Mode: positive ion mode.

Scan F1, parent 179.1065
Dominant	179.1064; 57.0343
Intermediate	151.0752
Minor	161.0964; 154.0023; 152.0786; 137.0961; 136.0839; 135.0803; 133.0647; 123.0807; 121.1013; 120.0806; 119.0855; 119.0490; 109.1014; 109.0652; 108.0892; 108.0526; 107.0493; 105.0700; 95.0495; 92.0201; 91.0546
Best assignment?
Likely formula C11H14O2 ([M+H]+, ion C11H15O2+). RT = 2.3 min.
Peak assignments: m/z 57.0343 C3H5O+; m/z 95.0495 C6H7O+ (loss of C5H8O); m/z 105.0700 C8H9+ (loss of C3H6O2); m/z 107.0493 C7H7O+ (loss of C4H8O); m/z 109.1014 C8H13+ (loss of C3H2O2); m/z 119.0855 C9H11+ (loss of C2H4O2); m/z 121.1013 C9H13+ (loss of C2H2O2); m/z 133.0647 C9H9O+ (loss of C2H6O); m/z 135.0803 C9H11O+ (loss of C2H4O); m/z 137.0961 C9H13O+ (loss of C2H2O); m/z 151.0752 C9H11O2+ (loss of C2H4); m/z 179.1064 precursor
Structure candidates for C11H14O2 [M+H]+, most likely first: 1-(4-ethoxyphenyl)propan-1-one, CCOc1ccc(C(=O)CC)cc1, p=0.06; 5-phenylvaleric acid, O=C(O)CCCCc1ccccc1, p=0.04; other, p=0.90

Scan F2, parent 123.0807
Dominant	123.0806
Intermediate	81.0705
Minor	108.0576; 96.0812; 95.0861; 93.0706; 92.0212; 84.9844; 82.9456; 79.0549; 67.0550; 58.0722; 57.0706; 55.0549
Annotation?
Likely formula C8H10O ([M+H]+, ion C8H11O+). RT = 2.3 min.
Peak assignments: m/z 67.0550 C5H7+ (loss of C3H4O); m/z 79.0549 C6H7+ (loss of C2H4O); m/z 81.0705 C6H9+ (loss of C2H2O); m/z 93.0706 C7H9+ (loss of CH2O); m/z 95.0861 C7H11+ (loss of CO); m/z 123.0806 precursor

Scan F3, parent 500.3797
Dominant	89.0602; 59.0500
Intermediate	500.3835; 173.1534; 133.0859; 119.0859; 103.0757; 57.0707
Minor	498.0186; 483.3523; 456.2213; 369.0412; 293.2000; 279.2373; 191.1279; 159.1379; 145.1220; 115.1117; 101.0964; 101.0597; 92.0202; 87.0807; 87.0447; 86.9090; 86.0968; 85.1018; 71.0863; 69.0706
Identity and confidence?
Likely formula C24H50O9 ([M+NH4]+, ion C24H54NO9+). Likely class: Organooxygen compounds. RT = 2.3 min.
Peak assignments: m/z 57.0707 C4H9+; m/z 59.0500 C3H7O+; m/z 69.0706 C5H9+; m/z 71.0863 C5H11+; m/z 87.0447 C4H7O2+; m/z 89.0602 C4H9O2+; m/z 101.0597 C5H9O2+; m/z 101.0964 C6H13O+; m/z 103.0757 C5H11O2+; m/z 115.1117 C7H15O+; m/z 119.0859 C9H11+; m/z 133.0859 C6H13O3+; m/z 145.1220 C8H17O2+; m/z 159.1379 C9H19O2+; m/z 173.1534 C10H21O2+; m/z 191.1279 C9H19O4+; m/z 500.3835 precursor

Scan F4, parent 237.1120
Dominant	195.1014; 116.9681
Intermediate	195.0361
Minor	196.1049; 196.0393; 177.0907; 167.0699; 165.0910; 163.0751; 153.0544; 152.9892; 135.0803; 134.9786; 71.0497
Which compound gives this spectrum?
Composition C13H17O4+; not identified further. RT = 2.3 min.
Peak assignments: m/z 163.0751 C10H11O2+ (loss of C3H6O2); m/z 195.1014 C11H15O3+ (loss of C2H2O)

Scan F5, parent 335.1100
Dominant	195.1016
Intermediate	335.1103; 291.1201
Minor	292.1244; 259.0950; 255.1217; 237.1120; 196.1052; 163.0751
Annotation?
Likely formula C15H20O7 ([M+Na]+, ion C15H20NaO7+). RT = 2.3 min.
Peak assignments: m/z 195.1016 C11H15O3+; m/z 237.1120 C13H17O4+ (loss of C2H3NaO3); m/z 291.1201 C14H20NaO5+ (loss of CO2); m/z 335.1103 precursor

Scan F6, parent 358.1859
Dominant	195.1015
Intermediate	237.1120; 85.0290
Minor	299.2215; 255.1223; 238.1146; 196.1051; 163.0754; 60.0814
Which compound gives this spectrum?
Composition C17H28NO7+; not identified further. RT = 2.4 min.
Peak assignments: m/z 85.0290 C4H5O2+; m/z 195.1015 C11H15O3+; m/z 237.1120 C13H17O4+

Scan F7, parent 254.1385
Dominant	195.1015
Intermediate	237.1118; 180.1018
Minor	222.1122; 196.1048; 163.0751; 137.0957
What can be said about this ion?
Composition C13H20NO4+; not identified further. RT = 2.4 min.
Peak assignments: m/z 163.0751 C10H11O2+ (loss of C3H9NO2); m/z 180.1018 C10H14NO2+ (loss of C3H6O2); m/z 195.1015 C11H15O3+ (loss of C2H5NO); m/z 222.1122 C12H16NO3+ (loss of CH4O)

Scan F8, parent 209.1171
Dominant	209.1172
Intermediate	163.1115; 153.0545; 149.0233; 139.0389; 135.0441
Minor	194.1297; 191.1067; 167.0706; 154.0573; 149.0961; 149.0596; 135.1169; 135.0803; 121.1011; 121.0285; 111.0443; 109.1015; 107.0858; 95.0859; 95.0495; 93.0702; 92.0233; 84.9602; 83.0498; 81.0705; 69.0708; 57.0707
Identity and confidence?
Composition C12H17O3+; not identified further. RT = 2.5 min.
Peak assignments: m/z 57.0707 C4H9+; m/z 81.0705 C6H9+; m/z 93.0702 C7H9+; m/z 95.0495 C6H7O+; m/z 95.0859 C7H11+; m/z 107.0858 C8H11+; m/z 109.1015 C8H13+; m/z 121.0285 C7H5O2+ (loss of C5H12O); m/z 121.1011 C9H13+ (loss of C3H4O3); m/z 135.0441 C8H7O2+ (loss of C4H10O); m/z 135.1169 C10H15+ (loss of C2H2O3); m/z 139.0389 C7H7O3+ (loss of C5H10); m/z 149.0596 C9H9O2+ (loss of C3H8O); m/z 149.0961 C10H13O+ (loss of C2H4O2); m/z 153.0545 C8H9O3+ (loss of C4H8); m/z 163.1115 C11H15O+ (loss of CH2O2); m/z 167.0706 C9H11O3+ (loss of C3H6); m/z 191.1067 C12H15O2+ (loss of H2O); m/z 209.1172 precursor

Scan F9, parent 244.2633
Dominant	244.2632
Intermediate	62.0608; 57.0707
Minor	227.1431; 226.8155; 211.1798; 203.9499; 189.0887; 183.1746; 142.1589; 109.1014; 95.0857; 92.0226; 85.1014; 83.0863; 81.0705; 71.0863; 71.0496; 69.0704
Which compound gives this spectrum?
Likely formula C15H33NO ([M+H]+, ion C15H34NO+). RT = 2.5 min.
Peak assignments: m/z 57.0707 C4H9+; m/z 62.0608 C2H8NO+; m/z 69.0704 C5H9+; m/z 71.0496 C4H7O+; m/z 71.0863 C5H11+; m/z 81.0705 C6H9+; m/z 83.0863 C6H11+; m/z 85.1014 C6H13+; m/z 95.0857 C7H11+; m/z 109.1014 C8H13+; m/z 142.1589 C9H20N+; m/z 244.2632 precursor
Structure candidates for C15H33NO [M+H]+, most likely first: 2-(tridecan-2-ylamino)ethanol, CCCCCCCCCCCC(C)NCCO, p=0.15; other, p=0.85

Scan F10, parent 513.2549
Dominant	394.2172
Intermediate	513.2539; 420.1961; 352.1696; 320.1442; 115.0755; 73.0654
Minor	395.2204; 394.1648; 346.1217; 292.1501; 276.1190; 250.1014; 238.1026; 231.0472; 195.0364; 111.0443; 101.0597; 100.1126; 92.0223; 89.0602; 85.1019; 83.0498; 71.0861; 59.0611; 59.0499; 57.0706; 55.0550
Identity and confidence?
Likely formula C32H33FN2O3 ([M+H]+, ion C32H34FN2O3+). RT = 2.7 min.
Peak assignments: m/z 55.0550 C4H7+; m/z 57.0706 C4H9+; m/z 59.0611 C2H7N2+; m/z 71.0861 C5H11+; m/z 73.0654 C4H9O+; m/z 83.0498 C5H7O+; m/z 115.0755 C6H11O2+; m/z 276.1190 C19H15FN+; m/z 320.1442 C24H18N+; m/z 352.1696 C25H22NO+; m/z 394.2172 C28H28NO+; m/z 420.1961 C29H26NO2+ (loss of C3H8FNO); m/z 513.2539 precursor
Structure candidates for C32H33FN2O3 [M+H]+, most likely first: COC(=O)CCCCn1c(-c2ccc(F)cc2)c(-c2ccccc2)c(C(=O)Nc2ccccc2)c1C(C)C (in silico), p=0.22; other, p=0.78

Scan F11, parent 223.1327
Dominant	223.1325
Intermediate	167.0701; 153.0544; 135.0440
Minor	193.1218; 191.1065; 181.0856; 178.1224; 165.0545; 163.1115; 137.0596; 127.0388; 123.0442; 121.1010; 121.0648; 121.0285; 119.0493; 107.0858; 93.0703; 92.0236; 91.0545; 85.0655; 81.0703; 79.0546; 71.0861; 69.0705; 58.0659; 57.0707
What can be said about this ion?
Composition C13H19O3+; not identified further. RT = 2.8 min.
Peak assignments: m/z 57.0707 C4H9+; m/z 69.0705 C5H9+; m/z 71.0861 C5H11+; m/z 79.0546 C6H7+; m/z 85.0655 C5H9O+; m/z 91.0545 C7H7+; m/z 93.0703 C7H9+; m/z 107.0858 C8H11+; m/z 119.0493 C8H7O+; m/z 121.0285 C7H5O2+; m/z 121.0648 C8H9O+; m/z 121.1010 C9H13+; m/z 123.0442 C7H7O2+; m/z 127.0388 C6H7O3+ (loss of C7H12); m/z 135.0440 C8H7O2+ (loss of C5H12O); m/z 137.0596 C8H9O2+ (loss of C5H10O); m/z 153.0544 C8H9O3+ (loss of C5H10); m/z 163.1115 C11H15O+ (loss of C2H4O2); m/z 165.0545 C9H9O3+ (loss of C4H10); m/z 167.0701 C9H11O3+ (loss of C4H8); m/z 181.0856 C10H13O3+ (loss of C3H6); m/z 191.1065 C12H15O2+ (loss of CH4O); m/z 223.1325 precursor

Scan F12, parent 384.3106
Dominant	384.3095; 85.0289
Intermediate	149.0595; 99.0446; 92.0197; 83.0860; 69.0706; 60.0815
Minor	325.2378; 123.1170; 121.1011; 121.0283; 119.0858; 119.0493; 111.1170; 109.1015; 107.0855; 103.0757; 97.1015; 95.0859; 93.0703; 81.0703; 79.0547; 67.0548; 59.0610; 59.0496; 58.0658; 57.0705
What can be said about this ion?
Fragments are those of a acylcarnitine. Mass fits CAR 15:1, C22H41NO4, as [M+H]+. RT = 2.8 min.
Peak assignments: m/z 60.0815 C3H10N+; m/z 69.0706 C5H9+; m/z 81.0703 C6H9+; m/z 83.0860 C6H11+; m/z 85.0289 C4H5O2+; m/z 97.1015 C7H13+; m/z 99.0446 C5H7O2+; m/z 149.0595 C9H9O2+; m/z 325.2378 C19H33O4+ (loss of C3H9N); m/z 384.3095 precursor

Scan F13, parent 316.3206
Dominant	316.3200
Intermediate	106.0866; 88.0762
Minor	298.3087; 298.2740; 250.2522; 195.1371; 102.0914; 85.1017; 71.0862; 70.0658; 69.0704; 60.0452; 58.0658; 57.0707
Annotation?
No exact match. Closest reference: 2,2'-(Tetradecylimino)diethanol, CCCCCCCCCCCCCCN(CCO)CCO ([M+H]+ 302.3054), shifted by +14.0157 (+CH2). That gives C19H41NO2 ([M+H]+). Likely change: one more CH2 (methylated form or homolog). Treat the relationship as a lead only. RT = 2.9 min.
Peak assignments: m/z 57.0707 C4H9+; m/z 58.0658 C3H8N+; m/z 60.0452 C2H6NO+; m/z 69.0704 C5H9+; m/z 70.0658 C4H8N+; m/z 71.0862 C5H11+; m/z 85.1017 C6H13+; m/z 88.0762 C4H10NO+; m/z 102.0914 C5H12NO+; m/z 106.0866 C4H12NO2+; m/z 316.3200 precursor

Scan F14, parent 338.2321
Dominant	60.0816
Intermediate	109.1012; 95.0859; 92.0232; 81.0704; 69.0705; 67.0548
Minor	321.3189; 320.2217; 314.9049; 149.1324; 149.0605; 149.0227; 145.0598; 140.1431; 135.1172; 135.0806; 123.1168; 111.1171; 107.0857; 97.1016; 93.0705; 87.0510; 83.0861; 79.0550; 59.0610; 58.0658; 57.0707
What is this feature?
Composition C19H32NO4+; not identified further. RT = 3.0 min.
Peak assignments: m/z 57.0707 C4H9+; m/z 67.0548 C5H7+; m/z 69.0705 C5H9+; m/z 79.0550 C6H7+; m/z 81.0704 C6H9+; m/z 83.0861 C6H11+; m/z 93.0705 C7H9+; m/z 95.0859 C7H11+; m/z 97.1016 C7H13+; m/z 107.0857 C8H11+; m/z 109.1012 C8H13+; m/z 123.1168 C9H15+; m/z 135.1172 C10H15+; m/z 149.0605 C9H9O2+; m/z 149.1324 C11H17+

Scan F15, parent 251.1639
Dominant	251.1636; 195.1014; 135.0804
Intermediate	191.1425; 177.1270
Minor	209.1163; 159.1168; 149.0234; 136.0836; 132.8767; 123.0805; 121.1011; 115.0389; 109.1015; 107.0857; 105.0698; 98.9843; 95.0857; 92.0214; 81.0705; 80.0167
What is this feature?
Composition C15H23O3+; not identified further. Possibly formed in the source. RT = 3.0 min.
Peak assignments: m/z 115.0389 C5H7O3+; m/z 135.0804 C9H11O+; m/z 177.1270 C12H17O+ (loss of C3H6O2); m/z 195.1014 C11H15O3+ (loss of C4H8); m/z 251.1636 precursor

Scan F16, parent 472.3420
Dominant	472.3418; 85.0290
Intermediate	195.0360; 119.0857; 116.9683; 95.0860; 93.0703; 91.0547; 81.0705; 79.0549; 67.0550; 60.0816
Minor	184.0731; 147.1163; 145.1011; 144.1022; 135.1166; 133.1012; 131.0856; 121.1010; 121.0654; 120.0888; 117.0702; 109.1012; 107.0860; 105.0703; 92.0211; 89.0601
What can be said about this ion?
Composition C29H46NO4+; not identified further. RT = 3.0 min.
Peak assignments: m/z 60.0816 C3H10N+; m/z 67.0550 C5H7+; m/z 79.0549 C6H7+; m/z 81.0705 C6H9+; m/z 85.0290 C4H5O2+; m/z 91.0547 C7H7+; m/z 93.0703 C7H9+; m/z 95.0860 C7H11+; m/z 105.0703 C8H9+; m/z 107.0860 C8H11+; m/z 109.1012 C8H13+; m/z 119.0857 C9H11+; m/z 121.0654 C8H9O+; m/z 121.1010 C9H13+; m/z 131.0856 C10H11+; m/z 133.1012 C10H13+; m/z 135.1166 C10H15+; m/z 144.1022 C7H14NO2+; m/z 145.1011 C11H13+; m/z 147.1163 C11H15+; m/z 472.3418 precursor

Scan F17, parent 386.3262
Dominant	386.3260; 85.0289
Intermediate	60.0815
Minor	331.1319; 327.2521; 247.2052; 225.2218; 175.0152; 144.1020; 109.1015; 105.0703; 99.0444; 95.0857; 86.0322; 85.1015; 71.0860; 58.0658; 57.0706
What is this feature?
CAR 15:0, C22H43NO4, [M+H]+; acylcarnitine by its class-specific fragments. Branching and the place of the chain on the backbone are not determined. RT = 3.1 min.
Peak assignments: m/z 60.0815 C3H10N+; m/z 71.0860 C5H11+; m/z 85.0289 C4H5O2+; m/z 386.3260 precursor

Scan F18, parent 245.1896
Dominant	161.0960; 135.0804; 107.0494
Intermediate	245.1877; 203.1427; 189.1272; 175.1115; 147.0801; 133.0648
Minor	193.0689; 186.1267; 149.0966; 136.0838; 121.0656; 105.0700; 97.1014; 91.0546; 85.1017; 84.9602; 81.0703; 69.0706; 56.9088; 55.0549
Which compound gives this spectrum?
Composition C17H25O+; not identified further. RT = 3.2 min.
Peak assignments: m/z 107.0494 C7H7O+; m/z 133.0648 C9H9O+; m/z 135.0804 C9H11O+; m/z 147.0801 C10H11O+ (loss of C7H14); m/z 149.0966 C10H13O+ (loss of C7H12); m/z 161.0960 C11H13O+ (loss of C6H12); m/z 175.1115 C12H15O+ (loss of C5H10); m/z 189.1272 C13H17O+ (loss of C4H8); m/z 203.1427 C14H19O+ (loss of C3H6)

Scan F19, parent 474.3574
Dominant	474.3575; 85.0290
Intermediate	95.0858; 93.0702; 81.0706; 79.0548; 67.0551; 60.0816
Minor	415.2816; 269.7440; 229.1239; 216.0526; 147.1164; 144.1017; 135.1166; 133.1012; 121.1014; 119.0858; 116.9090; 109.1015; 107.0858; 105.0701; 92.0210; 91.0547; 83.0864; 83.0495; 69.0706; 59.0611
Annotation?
Composition C29H48NO4+; not identified further. Likely class: Fatty Acyls. RT = 3.2 min.
Peak assignments: m/z 60.0816 C3H10N+; m/z 67.0551 C5H7+; m/z 79.0548 C6H7+; m/z 81.0706 C6H9+; m/z 85.0290 C4H5O2+; m/z 91.0547 C7H7+; m/z 93.0702 C7H9+; m/z 95.0858 C7H11+; m/z 105.0701 C8H9+; m/z 107.0858 C8H11+; m/z 109.1015 C8H13+; m/z 119.0858 C9H11+; m/z 121.1014 C9H13+; m/z 144.1017 C7H14NO2+; m/z 474.3575 precursor

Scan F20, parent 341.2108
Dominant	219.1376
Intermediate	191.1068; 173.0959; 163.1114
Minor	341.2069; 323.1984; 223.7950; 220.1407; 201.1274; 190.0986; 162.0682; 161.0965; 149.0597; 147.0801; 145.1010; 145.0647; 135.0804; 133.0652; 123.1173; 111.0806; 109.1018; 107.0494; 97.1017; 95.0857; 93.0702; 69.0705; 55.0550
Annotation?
Likely formula C22H28O3 ([M+H]+, ion C22H29O3+). RT = 3.4 min.
Peak assignments: m/z 107.0494 C7H7O+; m/z 135.0804 C9H11O+; m/z 145.1010 C11H13+; m/z 149.0597 C9H9O2+; m/z 163.1114 C11H15O+; m/z 173.0959 C12H13O+; m/z 191.1068 C12H15O2+; m/z 219.1376 C14H19O2+

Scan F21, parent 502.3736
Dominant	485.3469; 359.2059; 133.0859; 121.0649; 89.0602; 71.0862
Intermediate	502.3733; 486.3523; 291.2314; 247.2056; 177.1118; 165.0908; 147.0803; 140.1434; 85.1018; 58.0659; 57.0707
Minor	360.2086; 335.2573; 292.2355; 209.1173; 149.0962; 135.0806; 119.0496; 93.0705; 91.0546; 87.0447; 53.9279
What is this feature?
Composition C27H52NO7+; not identified further. Likely class: Benzene and substituted derivatives. RT = 3.5 min.
Peak assignments: m/z 57.0707 C4H9+; m/z 71.0862 C5H11+; m/z 85.1018 C6H13+; m/z 87.0447 C4H7O2+; m/z 93.0705 C7H9+; m/z 121.0649 C8H9O+; m/z 135.0806 C9H11O+; m/z 147.0803 C10H11O+; m/z 149.0962 C10H13O+; m/z 165.0908 C10H13O2+; m/z 209.1173 C12H17O3+; m/z 247.2056 C17H27O+; m/z 502.3733 precursor

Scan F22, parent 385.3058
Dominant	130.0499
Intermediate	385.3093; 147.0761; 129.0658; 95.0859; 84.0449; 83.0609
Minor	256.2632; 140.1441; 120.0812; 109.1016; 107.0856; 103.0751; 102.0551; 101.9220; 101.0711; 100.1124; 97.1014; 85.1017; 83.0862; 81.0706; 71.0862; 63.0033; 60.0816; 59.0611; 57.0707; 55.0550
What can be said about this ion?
[M+H]+ of Gln-C16:0 (C21H40N2O4); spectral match. CCCCCCCCCCCCCCCC(=O)NC(CCC(N)=O)C(=O)O Chain, branch and double-bond positions are not determined. RT = 3.8 min.
Peak assignments: m/z 55.0550 C4H7+; m/z 57.0707 C4H9+; m/z 71.0862 C5H11+; m/z 81.0706 C6H9+; m/z 83.0609 C4H7N2+; m/z 83.0862 C6H11+; m/z 84.0449 C4H6NO+; m/z 85.1017 C6H13+; m/z 95.0859 C7H11+; m/z 97.1014 C7H13+; m/z 101.0711 C4H9N2O+; m/z 102.0551 C4H8NO2+; m/z 109.1016 C8H13+; m/z 129.0658 C5H9N2O2+; m/z 130.0499 C5H8NO3+; m/z 147.0761 C5H11N2O3+; m/z 385.3093 precursor

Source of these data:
Species: Homo sapiens
Acquired on: Q-Exactive MS
Study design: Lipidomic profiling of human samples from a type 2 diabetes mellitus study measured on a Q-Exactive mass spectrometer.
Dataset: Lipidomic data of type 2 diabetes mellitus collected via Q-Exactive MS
